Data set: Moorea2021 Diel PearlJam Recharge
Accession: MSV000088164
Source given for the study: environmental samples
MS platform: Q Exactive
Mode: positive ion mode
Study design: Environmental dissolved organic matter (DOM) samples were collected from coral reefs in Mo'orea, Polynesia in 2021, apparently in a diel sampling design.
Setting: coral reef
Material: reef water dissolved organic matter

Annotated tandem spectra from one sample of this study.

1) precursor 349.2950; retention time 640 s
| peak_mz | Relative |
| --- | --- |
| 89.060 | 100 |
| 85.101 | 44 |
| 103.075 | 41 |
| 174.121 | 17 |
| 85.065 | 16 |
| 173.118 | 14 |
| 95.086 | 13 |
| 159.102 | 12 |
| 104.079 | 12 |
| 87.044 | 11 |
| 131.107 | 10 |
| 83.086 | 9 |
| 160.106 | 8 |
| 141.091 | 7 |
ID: Ion C19H41O5+, likely [M+H]+ of C19H40O5; structure open.
Peak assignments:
- 173.118 C9H17O3+
- 159.102 C8H15O3+
- 141.091 C8H13O2+
- 131.107 C7H15O2+
- 103.075 C5H11O2+
- 95.086 C7H11+
- 87.044 C4H7O2+
- 85.101 C6H13+
- 85.065 C5H9O+
- 83.086 C6H11+

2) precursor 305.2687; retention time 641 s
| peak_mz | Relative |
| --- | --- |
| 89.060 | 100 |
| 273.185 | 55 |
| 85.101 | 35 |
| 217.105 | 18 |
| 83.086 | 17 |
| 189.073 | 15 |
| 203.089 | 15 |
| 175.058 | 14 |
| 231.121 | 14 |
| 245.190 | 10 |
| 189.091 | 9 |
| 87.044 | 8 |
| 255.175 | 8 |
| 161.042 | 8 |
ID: Ion C17H37O4+, likely [M+H]+ of C17H36O4; structure open.
Peak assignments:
- 87.044 C4H7O2+
- 85.101 C6H13+
- 83.086 C6H11+
Chance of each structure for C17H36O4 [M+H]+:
- 2-[2-(2-undecoxyethoxy)ethoxy]ethanol, CCCCCCCCCCCOCCOCCOCCO: 0.27
- something else: 0.73

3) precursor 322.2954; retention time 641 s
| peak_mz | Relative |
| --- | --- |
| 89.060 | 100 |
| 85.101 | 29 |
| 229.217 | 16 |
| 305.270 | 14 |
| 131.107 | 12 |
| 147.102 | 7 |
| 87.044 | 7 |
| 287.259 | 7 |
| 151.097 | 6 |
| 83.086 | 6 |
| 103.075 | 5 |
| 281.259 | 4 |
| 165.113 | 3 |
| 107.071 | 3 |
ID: Ion C17H40NO4+, likely [M+NH4]+ of C17H36O4; structure open. Class: Organooxygen compounds.
Peak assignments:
- 305.270 C17H37O4+ loss of NH3
- 287.259 C17H35O3+ loss of H2O + NH3
- 229.217 C14H29O2+ loss of C3H11NO2
- 151.097 C6H15O4+
- 147.102 C7H15O3+
- 131.107 C7H15O2+
- 103.075 C5H11O2+
- 87.044 C4H7O2+
- 85.101 C6H13+
- 83.086 C6H11+
Chance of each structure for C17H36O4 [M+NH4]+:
- CCCCCCCCCCOCCOCCOCC(C)O (in silico): 0.16
- something else: 0.84
